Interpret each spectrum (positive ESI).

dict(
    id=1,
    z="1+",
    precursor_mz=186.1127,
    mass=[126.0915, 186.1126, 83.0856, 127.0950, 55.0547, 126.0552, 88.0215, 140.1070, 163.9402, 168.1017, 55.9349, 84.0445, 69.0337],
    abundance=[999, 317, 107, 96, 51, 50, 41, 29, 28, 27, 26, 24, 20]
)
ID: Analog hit: Levetiracetam acid | CCC(C(=O)O)N1CCCC1=O | [M+H]+ | delta +14.0157 | +CH2. That gives C9H15NO3 ([M+H]+). The link is tentative. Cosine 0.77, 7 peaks. Eluted at 2.3 min.
Fragment ions: 55.0547: C4H7+ | 69.0337: C4H5O+ | 126.0915: C7H12NO+ loss of C2H4O2 | 140.1070: C8H14NO+ loss of CH2O2 | 168.1017: C9H14NO2+ loss of H2O | 186.1126: precursor

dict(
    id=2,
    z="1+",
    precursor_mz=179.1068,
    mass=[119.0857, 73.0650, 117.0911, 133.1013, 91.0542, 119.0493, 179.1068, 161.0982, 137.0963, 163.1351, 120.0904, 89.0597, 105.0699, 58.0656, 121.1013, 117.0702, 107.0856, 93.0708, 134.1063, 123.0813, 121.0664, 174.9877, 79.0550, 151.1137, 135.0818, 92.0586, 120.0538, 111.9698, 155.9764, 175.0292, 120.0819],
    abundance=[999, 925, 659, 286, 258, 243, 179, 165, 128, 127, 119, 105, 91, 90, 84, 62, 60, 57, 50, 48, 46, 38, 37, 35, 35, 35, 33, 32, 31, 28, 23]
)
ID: Ion C11H15O2+, likely [M+H]+ of C11H14O2; structure open. Eluted at 2.4 min.
Fragment ions: 73.0650: C4H9O+ | 91.0542: C7H7+ loss of C4H8O2 | 93.0708: C7H9+ loss of C4H6O2 | 105.0699: C8H9+ loss of C3H6O2 | 107.0856: C8H11+ loss of C3H4O2 | 117.0702: C9H9+ loss of C2H6O2 | 119.0493: C8H7O+ loss of C3H8O | 119.0857: C9H11+ loss of C2H4O2 | 121.1013: C9H13+ loss of C2H2O2 | 123.0813: C8H11O+ loss of C3H4O | 133.1013: C10H13+ loss of CH2O2 | 137.0963: C9H13O+ loss of C2H2O | 179.1068: precursor

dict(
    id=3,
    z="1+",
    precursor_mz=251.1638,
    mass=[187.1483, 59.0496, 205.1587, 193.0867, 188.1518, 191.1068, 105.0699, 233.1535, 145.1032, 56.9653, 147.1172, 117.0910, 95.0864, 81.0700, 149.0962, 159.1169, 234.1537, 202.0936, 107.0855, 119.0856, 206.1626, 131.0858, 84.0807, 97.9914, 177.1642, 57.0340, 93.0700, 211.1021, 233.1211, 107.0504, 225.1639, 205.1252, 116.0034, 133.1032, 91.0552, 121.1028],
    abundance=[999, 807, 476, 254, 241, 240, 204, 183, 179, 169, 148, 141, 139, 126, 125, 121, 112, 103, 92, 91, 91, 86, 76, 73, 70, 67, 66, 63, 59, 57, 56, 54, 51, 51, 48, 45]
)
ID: Ion C15H23O3+, likely [M+H]+ of C15H22O3; structure open. Eluted at 2.5 min.
Fragment ions: 57.0340: C3H5O+ | 59.0496: C3H7O+ | 81.0700: C6H9+ | 91.0552: C7H7+ | 93.0700: C7H9+ | 95.0864: C7H11+ | 105.0699: C8H9+ | 107.0855: C8H11+ | 117.0910: C6H13O2+ | 119.0856: C9H11+ | 131.0858: C10H11+ | 147.1172: C11H15+ | 149.0962: C10H13O+ | 159.1169: C12H15+ loss of C3H8O3 | 177.1642: C13H21+ loss of C2H2O3 | 187.1483: C14H19+ loss of CH2O2 + H2O | 191.1068: C12H15O2+ loss of C3H8O | 193.0867: C11H13O3+ loss of C4H10 | 205.1587: C14H21O+ loss of CH2O2 | 233.1535: C15H21O2+ loss of H2O

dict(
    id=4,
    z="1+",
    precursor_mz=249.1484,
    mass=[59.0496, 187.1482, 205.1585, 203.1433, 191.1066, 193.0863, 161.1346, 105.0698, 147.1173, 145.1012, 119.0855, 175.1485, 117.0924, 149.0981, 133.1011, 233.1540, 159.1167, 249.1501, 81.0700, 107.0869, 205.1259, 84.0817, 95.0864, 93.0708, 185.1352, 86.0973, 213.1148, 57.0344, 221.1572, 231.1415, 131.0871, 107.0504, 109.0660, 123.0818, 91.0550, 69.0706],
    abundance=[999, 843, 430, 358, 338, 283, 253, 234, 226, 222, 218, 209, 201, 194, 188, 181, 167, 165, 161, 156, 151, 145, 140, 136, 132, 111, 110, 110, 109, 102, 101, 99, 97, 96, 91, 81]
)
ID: Precursor ion composition C15H21O3+; no structure assigned. Eluted at 2.5 min.
Fragment ions: 57.0344: C3H5O+ | 59.0496: C3H7O+ | 69.0706: C5H9+ | 81.0700: C6H9+ | 91.0550: C7H7+ | 93.0708: C7H9+ | 95.0864: C7H11+ | 105.0698: C8H9+ | 119.0855: C9H11+ | 133.1011: C10H13+ | 145.1012: C11H13+ | 147.1173: C11H15+ | 159.1167: C12H15+ loss of C3H6O3 | 175.1485: C13H19+ loss of C2H2O3 | 187.1482: C14H19+ loss of CH2O3 | 191.1066: C12H15O2+ loss of C3H6O | 193.0863: C11H13O3+ loss of C4H8 | 203.1433: C14H19O+ loss of CH2O2 | 205.1585: C14H21O+ loss of CO2 | 249.1501: precursor

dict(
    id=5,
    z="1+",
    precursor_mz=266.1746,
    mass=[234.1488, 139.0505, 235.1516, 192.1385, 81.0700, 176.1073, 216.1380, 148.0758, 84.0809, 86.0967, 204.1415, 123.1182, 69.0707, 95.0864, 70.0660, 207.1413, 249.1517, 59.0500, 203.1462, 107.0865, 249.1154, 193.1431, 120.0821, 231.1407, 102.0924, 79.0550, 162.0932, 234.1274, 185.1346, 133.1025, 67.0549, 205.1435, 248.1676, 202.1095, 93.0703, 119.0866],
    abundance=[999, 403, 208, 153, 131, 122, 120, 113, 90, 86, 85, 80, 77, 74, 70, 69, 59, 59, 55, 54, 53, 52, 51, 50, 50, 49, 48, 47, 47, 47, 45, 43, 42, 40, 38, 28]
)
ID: Ion C15H24NO3+, likely [M+H]+ of C15H23NO3; structure open. Eluted at 2.6 min.
Fragment ions: 59.0500: C3H7O+ | 67.0549: C5H7+ | 69.0707: C5H9+ | 70.0660: C4H8N+ | 79.0550: C6H7+ | 81.0700: C6H9+ | 84.0809: C5H10N+ | 86.0967: C5H12N+ | 95.0864: C7H11+ | 102.0924: C5H12NO+ | 107.0865: C8H11+ | 148.0758: C9H10NO+ | 176.1073: C11H14NO+ loss of C4H10O2 | 192.1385: C12H18NO+ loss of C3H6O2 | 216.1380: C14H18NO+ loss of CH6O2 | 234.1488: C14H20NO2+ loss of CH4O

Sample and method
Source: Mus musculus
Mass spectrometer: Q-Exactive
Preparation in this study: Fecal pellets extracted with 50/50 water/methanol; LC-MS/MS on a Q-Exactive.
Sample: extract: 50/50 water/methanol; setting: On counter; material: feces; treatment: room air control; latitude and longitude as deposited: 32.84 N, 117.26 W; cage: 11; dose: 4 weeks; time: collection 2; genotype: LDLR knockout; medium: high-fat diet
Title: Mouse Fecal Metabolites
MassIVE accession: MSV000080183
